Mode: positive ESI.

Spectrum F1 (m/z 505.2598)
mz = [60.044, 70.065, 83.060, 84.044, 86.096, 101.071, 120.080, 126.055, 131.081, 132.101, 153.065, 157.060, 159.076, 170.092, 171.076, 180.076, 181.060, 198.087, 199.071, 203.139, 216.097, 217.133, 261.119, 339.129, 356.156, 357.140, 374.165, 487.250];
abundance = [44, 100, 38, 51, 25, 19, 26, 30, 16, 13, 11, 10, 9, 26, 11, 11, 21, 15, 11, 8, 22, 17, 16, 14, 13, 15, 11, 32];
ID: C20H37N6O9+; most likely C20H36N6O9 as [M+H]+. No structure assigned. (p = 0.98). tR 1.0 min.
Ranked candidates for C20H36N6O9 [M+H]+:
  CC(C)CC(NC(=O)C(C)NC(=O)C(CO)NC(=O)C(CO)NC(=O)C(N)CCC(N)=O)C(=O)O (in silico) 0.15
  none of these 0.85
Peak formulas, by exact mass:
  487.250 C20H35N6O8+ (loss of H2O)
  374.165 C14H24N5O7+
  357.140 C14H21N4O7+
  356.156 C14H22N5O6+
  339.129 C16H21NO7+•
  261.119 C9H17N4O5+
  217.133 C13H17N2O+
  216.097 C8H14N3O4+
  203.139 C9H19N2O3+
  199.071 C8H11N2O4+
  198.087 C8H12N3O3+
  181.060 C8H9N2O3+
  180.076 C8H10N3O2+
  171.076 C7H11N2O3+
  170.092 C7H12N3O2+
  159.076 C6H11N2O3+
  157.060 C6H9N2O3+
  153.065 C7H9N2O2+
  132.101 C6H14NO2+
  131.081 C5H11N2O2+
  126.055 C6H8NO2+
  120.080 C8H10N+
  101.071 C4H9N2O+
  86.096 C5H12N+
  84.044 C4H6NO+
  83.060 C4H7N2+
  70.065 C4H8N+
  60.044 C2H6NO+

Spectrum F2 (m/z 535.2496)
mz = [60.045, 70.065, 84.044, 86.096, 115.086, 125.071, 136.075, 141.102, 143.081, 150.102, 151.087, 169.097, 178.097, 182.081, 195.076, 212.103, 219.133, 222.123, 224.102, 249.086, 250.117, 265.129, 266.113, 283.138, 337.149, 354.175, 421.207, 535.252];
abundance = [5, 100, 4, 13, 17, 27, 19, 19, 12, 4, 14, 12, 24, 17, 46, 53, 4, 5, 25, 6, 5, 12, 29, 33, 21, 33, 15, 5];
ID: C24H35N6O8+; most likely C24H34N6O8 as [M+H]+. No structure assigned. Class: Polypeptides. (p = 0.97). tR 1.3 min.
Ranked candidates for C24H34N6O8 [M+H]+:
  CC(NC(=O)C(C)NC(=O)C1CCCN1C(=O)C(N)CC(N)=O)C(=O)NC(Cc1ccc(O)cc1)C(=O)O (in silico) 0.23
  none of these 0.77
Peak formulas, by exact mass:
  535.252 precursor
  421.207 C20H29N4O6+
  354.175 C15H24N5O5+
  337.149 C15H21N4O5+
  266.113 C12H16N3O4+
  265.129 C12H17N4O3+
  250.117 C12H16N3O3+
  249.086 C12H13N2O4+
  224.102 C10H14N3O3+
  222.123 C11H16N3O2+
  219.133 C9H19N2O4+
  212.103 C9H14N3O3+
  195.076 C9H11N2O3+
  182.081 C9H12NO3+
  178.097 C9H12N3O+
  169.097 C8H13N2O2+
  151.087 C8H11N2O+
  150.102 C8H12N3+
  143.081 C6H11N2O2+
  141.102 C7H13N2O+
  136.075 C8H10NO+
  125.071 C6H9N2O+
  115.086 C5H11N2O+
  86.096 C5H12N+
  84.044 C4H6NO+
  70.065 C4H8N+
  60.045 C2H6NO+

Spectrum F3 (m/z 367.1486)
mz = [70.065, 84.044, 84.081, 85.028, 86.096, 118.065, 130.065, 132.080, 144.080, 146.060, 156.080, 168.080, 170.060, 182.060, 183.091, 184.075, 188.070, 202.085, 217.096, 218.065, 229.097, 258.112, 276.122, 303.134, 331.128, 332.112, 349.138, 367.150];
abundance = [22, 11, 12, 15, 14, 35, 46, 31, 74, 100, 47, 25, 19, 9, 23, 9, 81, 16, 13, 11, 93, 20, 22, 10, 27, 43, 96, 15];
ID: Formula C17H22N2O7, ion [M+H]+. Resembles 1-beta-D-Glucopyranosyl-L-tryptophan (NC(Cc1cn(C2OC(CO)C(O)C(O)C2O)c2ccccc12)C(=O)O) but not peak for peak; possibly an isomer. Belongs to Nucleoside and nucleotide analogues. tR 0.9 min.
Peak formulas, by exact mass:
  367.150 precursor
  332.112 C17H18NO6+ (loss of H2O + NH3)
  303.134 C16H19N2O4+ (loss of CH2O2 + H2O)
  276.122 C15H18NO4+ (loss of C2H5NO3)
  258.112 C15H16NO3+
  229.097 C13H13N2O2+
  218.065 C8H12NO6+
  202.085 C12H12NO2+
  188.070 C11H10NO2+
  184.075 C12H10NO+
  183.091 C12H11N2+
  182.060 C12H8NO+
  170.060 C11H8NO+
  168.080 C12H10N+
  156.080 C11H10N+
  146.060 C9H8NO+
  144.080 C10H10N+
  132.080 C9H10N+
  130.065 C9H8N+
  118.065 C8H8N+
  85.028 C4H5O2+

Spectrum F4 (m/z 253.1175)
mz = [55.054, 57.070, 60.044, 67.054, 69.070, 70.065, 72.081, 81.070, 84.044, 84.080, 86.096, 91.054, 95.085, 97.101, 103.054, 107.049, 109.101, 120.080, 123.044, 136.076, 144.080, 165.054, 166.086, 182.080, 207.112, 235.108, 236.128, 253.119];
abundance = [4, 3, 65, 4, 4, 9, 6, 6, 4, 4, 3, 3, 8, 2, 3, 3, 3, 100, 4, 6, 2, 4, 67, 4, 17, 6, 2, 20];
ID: Composition C12H17N2O4+; not identified further. Class: Carboxylic acids and derivatives. May be an in-source fragment. (p = 1.00). tR 0.9 min.
Peak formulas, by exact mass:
  253.119 precursor
  235.108 C12H15N2O3+ (loss of H2O)
  207.112 C11H15N2O2+ (loss of CH2O2)
  182.080 C9H12NO3+ (loss of C3H5NO)
  166.086 C9H12NO2+ (loss of C3H5NO2)
  165.054 C9H9O3+ (loss of C3H8N2O)
  136.076 C8H10NO+
  123.044 C7H7O2+
  120.080 C8H10N+
  95.085 C7H11+
  84.080 C5H10N+
  81.070 C6H9+
  72.081 C4H10N+
  70.065 C4H8N+
  60.044 C2H6NO+

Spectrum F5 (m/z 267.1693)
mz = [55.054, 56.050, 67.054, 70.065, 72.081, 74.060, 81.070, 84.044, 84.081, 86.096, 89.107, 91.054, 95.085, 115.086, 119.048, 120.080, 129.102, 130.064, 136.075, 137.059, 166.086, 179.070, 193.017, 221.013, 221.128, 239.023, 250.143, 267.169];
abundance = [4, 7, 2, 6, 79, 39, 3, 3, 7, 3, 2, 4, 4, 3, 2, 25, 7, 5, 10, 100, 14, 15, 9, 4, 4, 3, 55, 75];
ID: Composition C14H23N2O3+; not identified further. Class: Phenols. (p = 1.00). tR 0.9 min.
Peak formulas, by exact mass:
  267.169 precursor
  250.143 C14H20NO3+ (loss of NH3)
  179.070 C10H11O3+ (loss of C4H12N2)
  166.086 C9H12NO2+
  137.059 C8H9O2+
  136.075 C8H10NO+
  130.064 C9H8N+
  129.102 C6H13N2O+
  120.080 C8H10N+
  91.054 C7H7+
  84.081 C5H10N+
  74.060 C3H8NO+
  72.081 C4H10N+
  70.065 C4H8N+
  56.050 C3H6N+

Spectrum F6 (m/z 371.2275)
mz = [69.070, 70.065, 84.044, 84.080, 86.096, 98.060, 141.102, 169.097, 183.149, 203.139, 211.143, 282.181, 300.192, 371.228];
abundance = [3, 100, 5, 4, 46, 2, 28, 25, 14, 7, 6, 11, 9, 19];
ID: C17H31N4O5+; most likely C17H30N4O5 as [M+H]+. No structure assigned. Class: Polypeptides. (p = 1.00). tR 1.4 min.
Ranked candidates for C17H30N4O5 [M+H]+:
  CCC(C)C(NC(=O)C1CCCN1C(=O)C(C)N)C(=O)NC(C)C(=O)O (in silico) 0.19
  none of these 0.81
Peak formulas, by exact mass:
  371.228 precursor
  282.181 C14H24N3O3+ (loss of C3H7NO2)
  211.143 C11H19N2O2+
  203.139 C9H19N2O3+
  183.149 C10H19N2O+
  169.097 C8H13N2O2+
  141.102 C7H13N2O+
  86.096 C5H12N+
  84.080 C5H10N+
  84.044 C4H6NO+
  70.065 C4H8N+

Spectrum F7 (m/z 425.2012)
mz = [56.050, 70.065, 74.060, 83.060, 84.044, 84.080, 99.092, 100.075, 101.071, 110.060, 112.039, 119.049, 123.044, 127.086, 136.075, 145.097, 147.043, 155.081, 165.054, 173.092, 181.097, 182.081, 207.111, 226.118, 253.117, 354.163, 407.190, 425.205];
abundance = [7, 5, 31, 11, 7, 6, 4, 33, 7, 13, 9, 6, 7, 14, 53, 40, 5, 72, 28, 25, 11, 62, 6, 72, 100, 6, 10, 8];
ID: C19H29N4O7+; most likely C19H28N4O7 as [M+H]+. No structure assigned. Class: Polypeptides. (p = 1.00). tR 0.9 min.
Ranked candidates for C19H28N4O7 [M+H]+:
  CC(N)C(=O)NC(C(=O)NC(C)C(=O)NC(Cc1ccc(O)cc1)C(=O)O)C(C)O (in silico) 0.18
  CC(NC(=O)C(C)NC(=O)C(N)C(C)O)C(=O)NC(Cc1ccc(O)cc1)C(=O)O (in silico) 0.03
  none of these 0.79
Peak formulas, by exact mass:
  425.205 precursor
  253.117 C12H17N2O4+
  226.118 C10H16N3O3+
  207.111 C11H15N2O2+
  182.081 C9H12NO3+
  181.097 C9H13N2O2+
  173.092 C7H13N2O3+
  165.054 C9H9O3+
  155.081 C7H11N2O2+
  147.043 C9H7O2+
  145.097 C6H13N2O2+
  136.075 C8H10NO+
  127.086 C6H11N2O+
  123.044 C7H7O2+
  119.049 C8H7O+
  112.039 C5H6NO2+
  110.060 C6H8NO+
  101.071 C4H9N2O+
  100.075 C5H10NO+
  99.092 C5H11N2+
  84.080 C5H10N+
  84.044 C4H6NO+
  83.060 C4H7N2+
  74.060 C3H8NO+
  70.065 C4H8N+
  56.050 C3H6N+

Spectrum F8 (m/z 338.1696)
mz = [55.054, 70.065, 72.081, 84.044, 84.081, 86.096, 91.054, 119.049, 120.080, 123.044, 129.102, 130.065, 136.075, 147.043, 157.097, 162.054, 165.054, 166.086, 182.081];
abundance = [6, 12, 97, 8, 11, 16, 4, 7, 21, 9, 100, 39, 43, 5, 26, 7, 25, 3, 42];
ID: C16H24N3O5+; most likely C16H23N3O5 as [M+H]+. No structure assigned. (p = 0.95). tR 1.4 min.
Ranked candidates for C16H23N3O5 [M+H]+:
  Gly-Val-Tyr, CC(C)C(NC(=O)CN)C(=O)NC(Cc1ccc(O)cc1)C(=O)O 0.45
  Val-Gly-Tyr, CC(C)C(N)C(=O)NCC(=O)NC(Cc1ccc(O)cc1)C(=O)O 0.05
  none of these 0.50
Peak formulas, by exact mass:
  182.081 C9H12NO3+
  165.054 C9H9O3+
  162.054 C9H8NO2+
  157.097 C7H13N2O2+
  147.043 C9H7O2+
  136.075 C8H10NO+
  130.065 C9H8N+
  129.102 C6H13N2O+
  123.044 C7H7O2+
  120.080 C8H10N+
  119.049 C8H7O+
  91.054 C7H7+
  86.096 C5H12N+
  84.081 C5H10N+
  84.044 C4H6NO+
  72.081 C4H10N+
  70.065 C4H8N+
  55.054 C4H7+

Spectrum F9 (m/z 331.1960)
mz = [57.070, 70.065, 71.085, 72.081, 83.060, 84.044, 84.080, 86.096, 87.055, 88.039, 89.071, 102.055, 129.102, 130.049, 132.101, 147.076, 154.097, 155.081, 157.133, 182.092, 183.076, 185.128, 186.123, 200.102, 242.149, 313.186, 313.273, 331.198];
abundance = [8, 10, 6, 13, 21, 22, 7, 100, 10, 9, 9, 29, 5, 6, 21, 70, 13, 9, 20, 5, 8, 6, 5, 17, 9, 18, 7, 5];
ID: C14H27N4O5+; most likely C14H26N4O5 as [M+H]+. No structure assigned. (p = 0.98). tR 1.0 min.
Peak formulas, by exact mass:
  331.198 precursor
  313.186 C14H25N4O4+ (loss of H2O)
  242.149 C11H20N3O3+ (loss of C3H7NO2)
  200.102 C8H14N3O3+
  186.123 C8H16N3O2+
  185.128 C9H17N2O2+
  183.076 C8H11N2O3+
  182.092 C8H12N3O2+
  157.133 C8H17N2O+
  155.081 C7H11N2O2+
  154.097 C7H12N3O+
  147.076 C5H11N2O3+
  132.101 C6H14NO2+
  130.049 C5H8NO3+
  129.102 C6H13N2O+
  102.055 C4H8NO2+
  89.071 C3H9N2O+
  88.039 C3H6NO2+
  87.055 C3H7N2O+
  86.096 C5H12N+
  84.080 C5H10N+
  84.044 C4H6NO+
  83.060 C4H7N2+
  72.081 C4H10N+
  71.085 C5H11+
  70.065 C4H8N+
  57.070 C4H9+

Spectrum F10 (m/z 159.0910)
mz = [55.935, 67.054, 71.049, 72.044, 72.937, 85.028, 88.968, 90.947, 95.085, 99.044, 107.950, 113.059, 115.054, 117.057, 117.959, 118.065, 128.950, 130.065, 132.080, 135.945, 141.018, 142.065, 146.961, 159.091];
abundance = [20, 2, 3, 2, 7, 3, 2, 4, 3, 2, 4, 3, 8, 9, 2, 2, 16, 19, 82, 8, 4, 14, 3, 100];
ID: Composition C10H11N2+; not identified further. (p = 1.00). tR 0.9 min.
Ranked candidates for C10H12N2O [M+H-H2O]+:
  2-amino-1-(1H-indol-3-yl)ethanol, NCC(O)c1c[nH]c2ccccc12 0.11
  none of these 0.89
Peak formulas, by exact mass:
  159.091 precursor
  142.065 C10H8N+ (loss of NH3)
  132.080 C9H10N+ (loss of HCN)
  130.065 C9H8N+ (loss of CH3N)
  117.057 C8H7N+•
  115.054 C9H7+ (loss of CH4N2)

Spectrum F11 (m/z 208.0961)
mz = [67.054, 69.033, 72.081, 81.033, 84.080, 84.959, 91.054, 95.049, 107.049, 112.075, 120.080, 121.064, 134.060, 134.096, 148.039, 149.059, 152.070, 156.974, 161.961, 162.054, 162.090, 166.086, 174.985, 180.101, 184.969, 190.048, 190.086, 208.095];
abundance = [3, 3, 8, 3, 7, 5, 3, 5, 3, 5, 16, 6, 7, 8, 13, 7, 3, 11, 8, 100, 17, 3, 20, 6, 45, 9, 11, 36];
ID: C11H14NO3+; most likely C11H13NO3 as [M+H]+. No structure assigned. (p = 0.92). tR 1.3 min.
Ranked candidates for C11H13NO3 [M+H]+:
  N-acetylphenylalanine, CC(=O)NC(Cc1ccccc1)C(=O)O 0.24
  ethyl 2-acetamidobenzoate, CCOC(=O)c1ccccc1NC(C)=O 0.04
  none of these 0.72
Peak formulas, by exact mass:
  208.095 precursor
  190.086 C11H12NO2+ (loss of H2O)
  180.101 C10H14NO2+ (loss of CO)
  162.090 C10H12NO+ (loss of CH2O2)
  162.054 C9H8NO2+ (loss of C2H6O)
  149.059 C9H9O2+ (loss of C2H5NO)
  148.039 C8H6NO2+ (loss of C3H8O)
  134.096 C9H12N+ (loss of C2H2O3)
  134.060 C8H8NO+ (loss of C3H6O2)
  121.064 C8H9O+ (loss of C3H5NO2)
  120.080 C8H10N+ (loss of C3H4O3)
  112.075 C6H10NO+ (loss of C5H4O2)
  95.049 C6H7O+
  84.080 C5H10N+
  72.081 C4H10N+

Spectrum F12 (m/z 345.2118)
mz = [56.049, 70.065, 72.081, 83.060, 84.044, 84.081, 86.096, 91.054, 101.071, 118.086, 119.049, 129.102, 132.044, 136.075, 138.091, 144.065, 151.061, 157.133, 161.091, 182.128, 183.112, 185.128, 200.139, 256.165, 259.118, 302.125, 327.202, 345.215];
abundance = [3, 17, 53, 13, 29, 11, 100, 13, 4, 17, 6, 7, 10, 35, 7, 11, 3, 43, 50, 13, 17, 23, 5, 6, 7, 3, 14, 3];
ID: C15H29N4O5+; most likely C15H28N4O5 as [M+H]+. No structure assigned. Class: Polypeptides. (p = 0.97). tR 1.1 min.
Peak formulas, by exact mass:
  345.215 precursor
  327.202 C15H27N4O4+ (loss of H2O)
  256.165 C12H22N3O3+ (loss of C3H7NO2)
  200.139 C9H18N3O2+
  185.128 C9H17N2O2+
  183.112 C9H15N2O2+
  182.128 C9H16N3O+
  161.091 C6H13N2O3+
  157.133 C8H17N2O+
  144.065 C6H10NO3+
  138.091 C8H12NO+
  136.075 C8H10NO+
  132.044 C8H6NO+
  129.102 C6H13N2O+
  119.049 C8H7O+
  118.086 C5H12NO2+
  91.054 C7H7+
  86.096 C5H12N+
  84.081 C5H10N+
  84.044 C4H6NO+
  83.060 C4H7N2+
  72.081 C4H10N+
  70.065 C4H8N+

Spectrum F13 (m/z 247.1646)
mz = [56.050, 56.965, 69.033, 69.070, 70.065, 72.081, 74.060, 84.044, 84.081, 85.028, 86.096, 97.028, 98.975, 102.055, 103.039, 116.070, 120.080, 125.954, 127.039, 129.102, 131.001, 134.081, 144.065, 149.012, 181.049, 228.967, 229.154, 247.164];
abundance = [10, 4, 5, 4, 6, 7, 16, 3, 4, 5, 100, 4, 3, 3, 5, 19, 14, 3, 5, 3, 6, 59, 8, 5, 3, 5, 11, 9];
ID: C11H23N2O4+; most likely C11H22N2O4 as [M+H]+. No structure assigned. Class: Carboxylic acids and derivatives. (p = 0.98). tR 1.3 min.
Peak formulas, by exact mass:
  247.164 precursor
  229.154 C11H21N2O3+ (loss of H2O)
  144.065 C6H10NO3+
  134.081 C5H12NO3+
  127.039 C6H7O3+
  120.080 C8H10N+
  116.070 C5H10NO2+
  103.039 C4H7O3+
  97.028 C5H5O2+
  86.096 C5H12N+
  85.028 C4H5O2+
  74.060 C3H8NO+
  72.081 C4H10N+
  70.065 C4H8N+
  69.033 C4H5O+
  56.050 C3H6N+

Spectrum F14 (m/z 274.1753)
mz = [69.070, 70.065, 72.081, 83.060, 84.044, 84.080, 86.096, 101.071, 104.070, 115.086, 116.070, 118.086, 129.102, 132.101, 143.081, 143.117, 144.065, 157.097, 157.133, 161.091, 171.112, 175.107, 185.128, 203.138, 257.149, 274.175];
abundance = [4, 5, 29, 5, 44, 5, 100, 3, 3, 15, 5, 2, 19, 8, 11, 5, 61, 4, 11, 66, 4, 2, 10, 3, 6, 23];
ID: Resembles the [M+H]+ spectrum of isoleucyl-lysine (CCC(C)C(N)C(=O)NC(CCCCN)C(=O)O, m/z 260.1969); the precursor differs by +O -H2. 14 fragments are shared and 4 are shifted. Ion C12H24N3O4+, neutral C12H23N3O4. The link is tentative. tR 1.0 min.
Peak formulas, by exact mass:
  274.175 precursor
  257.149 C12H21N2O4+ (loss of NH3)
  161.091 C6H13N2O3+
  157.097 C7H13N2O2+
  144.065 C6H10NO3+
  143.117 C7H15N2O+
  143.081 C6H11N2O2+
  132.101 C6H14NO2+
  129.102 C6H13N2O+
  115.086 C5H11N2O+
  101.071 C4H9N2O+
  86.096 C5H12N+
  84.080 C5H10N+
  84.044 C4H6NO+
  72.081 C4H10N+
  70.065 C4H8N+
  69.070 C5H9+

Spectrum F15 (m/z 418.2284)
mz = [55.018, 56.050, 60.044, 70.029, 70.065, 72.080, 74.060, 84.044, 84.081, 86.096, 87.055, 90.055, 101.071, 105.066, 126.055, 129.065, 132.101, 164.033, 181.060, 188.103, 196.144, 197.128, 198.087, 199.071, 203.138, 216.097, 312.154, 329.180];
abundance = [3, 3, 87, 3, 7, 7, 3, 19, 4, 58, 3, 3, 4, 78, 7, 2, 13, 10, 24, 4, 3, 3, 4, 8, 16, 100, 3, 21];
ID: C17H32N5O7+; most likely C17H31N5O7 as [M+H]+. No structure assigned. (p = 0.99). tR 0.9 min.
Ranked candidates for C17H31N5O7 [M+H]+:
  CC(C)CC(NC(=O)C(CCC(N)=O)NC(=O)C(N)CO)C(=O)NC(C)C(=O)O (in silico) 0.15
  none of these 0.85
Peak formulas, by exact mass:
  329.180 C14H25N4O5+ (loss of C3H7NO2)
  216.097 C8H14N3O4+
  203.138 C9H19N2O3+
  199.071 C8H11N2O4+
  188.103 C7H14N3O3+
  181.060 C8H9N2O3+
  164.033 C8H6NO3+
  132.101 C6H14NO2+
  126.055 C6H8NO2+
  105.066 C3H9N2O2+
  101.071 C4H9N2O+
  86.096 C5H12N+
  84.044 C4H6NO+
  72.080 C4H10N+
  70.065 C4H8N+
  60.044 C2H6NO+

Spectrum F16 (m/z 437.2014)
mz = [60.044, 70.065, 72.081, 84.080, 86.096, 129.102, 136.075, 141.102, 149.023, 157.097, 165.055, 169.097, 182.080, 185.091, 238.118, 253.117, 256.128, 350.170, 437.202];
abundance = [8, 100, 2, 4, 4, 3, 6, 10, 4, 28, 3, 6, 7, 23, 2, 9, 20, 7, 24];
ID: C20H29N4O7+; most likely C20H28N4O7 as [M+H]+. No structure assigned. Class: Polypeptides. (p = 1.00). tR 0.8 min.
Ranked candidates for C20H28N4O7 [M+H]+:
  CC(NC(=O)C1CCCN1C(=O)C(N)CO)C(=O)NC(Cc1ccc(O)cc1)C(=O)O (in silico) 0.22
  none of these 0.78
Peak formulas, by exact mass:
  437.202 precursor
  350.170 C17H24N3O5+ (loss of C3H5NO2)
  256.128 C11H18N3O4+
  253.117 C12H17N2O4+
  185.091 C8H13N2O3+
  182.080 C9H12NO3+
  169.097 C8H13N2O2+
  157.097 C7H13N2O2+
  141.102 C7H13N2O+
  136.075 C8H10NO+
  70.065 C4H8N+
  60.044 C2H6NO+

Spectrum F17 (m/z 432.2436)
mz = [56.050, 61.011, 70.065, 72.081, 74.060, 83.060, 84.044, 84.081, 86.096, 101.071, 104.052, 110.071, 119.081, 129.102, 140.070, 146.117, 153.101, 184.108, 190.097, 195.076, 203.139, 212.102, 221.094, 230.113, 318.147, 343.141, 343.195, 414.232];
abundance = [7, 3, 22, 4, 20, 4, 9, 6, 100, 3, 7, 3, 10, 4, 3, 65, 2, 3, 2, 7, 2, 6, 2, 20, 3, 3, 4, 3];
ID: C18H34N5O7+; most likely C18H33N5O7 as [M+H]+. No structure assigned. (p = 0.95). tR 0.9 min.
Peak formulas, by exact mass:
  230.113 C9H16N3O4+
  212.102 C9H14N3O3+
  195.076 C9H11N2O3+
  146.117 C7H16NO2+
  119.081 C4H11N2O2+
  86.096 C5H12N+
  84.081 C5H10N+
  84.044 C4H6NO+
  74.060 C3H8NO+
  72.081 C4H10N+
  70.065 C4H8N+
  56.050 C3H6N+

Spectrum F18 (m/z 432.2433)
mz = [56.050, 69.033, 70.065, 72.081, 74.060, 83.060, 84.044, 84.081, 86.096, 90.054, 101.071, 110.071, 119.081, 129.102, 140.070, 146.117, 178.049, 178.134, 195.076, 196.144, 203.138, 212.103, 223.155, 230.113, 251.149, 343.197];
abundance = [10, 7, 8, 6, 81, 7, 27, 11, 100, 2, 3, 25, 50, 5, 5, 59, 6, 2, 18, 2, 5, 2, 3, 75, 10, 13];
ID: C18H34N5O7+; most likely C18H33N5O7 as [M+H]+. No structure assigned. (p = 0.99). tR 1.4 min.
Peak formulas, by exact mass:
  343.197 C15H27N4O5+ (loss of C3H7NO2)
  251.149 C12H19N4O2+
  230.113 C9H16N3O4+
  203.138 C9H19N2O3+
  195.076 C9H11N2O3+
  178.049 C9H8NO3+
  146.117 C7H16NO2+
  140.070 C7H10NO2+
  129.102 C6H13N2O+
  119.081 C4H11N2O2+
  110.071 C5H8N3+
  86.096 C5H12N+
  84.081 C5H10N+
  84.044 C4H6NO+
  83.060 C4H7N2+
  74.060 C3H8NO+
  72.081 C4H10N+
  70.065 C4H8N+
  69.033 C4H5O+
  56.050 C3H6N+

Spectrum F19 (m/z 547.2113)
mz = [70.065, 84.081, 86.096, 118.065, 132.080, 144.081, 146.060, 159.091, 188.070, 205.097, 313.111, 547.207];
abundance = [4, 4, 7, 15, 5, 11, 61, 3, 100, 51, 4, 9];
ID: C22H32N6NaO9+; most likely C22H32N6O9 as [M+Na]+. No structure assigned. Class: Polypeptides. This ion alone may not settle the call. (p = 0.92). tR 0.8 min.
Peak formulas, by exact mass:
  547.207 precursor
  313.111 C10H18N4NaO6+
  205.097 C11H13N2O2+
  188.070 C11H10NO2+
  146.060 C9H8NO+
  144.081 C10H10N+
  132.080 C9H10N+
  118.065 C8H8N+
  86.096 C5H12N+

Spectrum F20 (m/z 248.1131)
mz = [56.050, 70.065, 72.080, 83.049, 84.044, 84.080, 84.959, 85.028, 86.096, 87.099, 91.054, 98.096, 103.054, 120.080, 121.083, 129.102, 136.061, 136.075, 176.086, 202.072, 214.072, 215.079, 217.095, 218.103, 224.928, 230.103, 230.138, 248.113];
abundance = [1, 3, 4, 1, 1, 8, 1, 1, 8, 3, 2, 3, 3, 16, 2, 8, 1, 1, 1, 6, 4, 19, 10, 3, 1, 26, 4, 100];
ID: Ion formula probably C11H14N5O2+. (p = 0.66). tR 1.2 min.
Peak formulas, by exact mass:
  248.113 precursor
  230.103 C11H12N5O+ (loss of H2O)
  218.103 C10H12N5O+ (loss of CH2O)
  217.095 C10H11N5O+•
  215.079 C10H9N5O+•
  214.072 C10H8N5O+ (loss of CH6O)
  202.072 C9H8N5O+ (loss of C2H6O)
  136.075 C8H10NO+
  136.061 C5H6N5+
  120.080 C8H10N+
  103.054 C8H7+
  91.054 C7H7+
  85.028 C4H5O2+
  84.080 C5H10N+
  84.044 C4H6NO+
  83.049 C5H7O+
  72.080 C4H10N+
  70.065 C4H8N+
  56.050 C3H6N+

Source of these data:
Organism or sample type: Mus musculus
MS platform: Q Exactive
Method: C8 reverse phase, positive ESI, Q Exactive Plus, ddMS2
Material: stomach tissue
Data set: Mice GIMap Stomach Positive
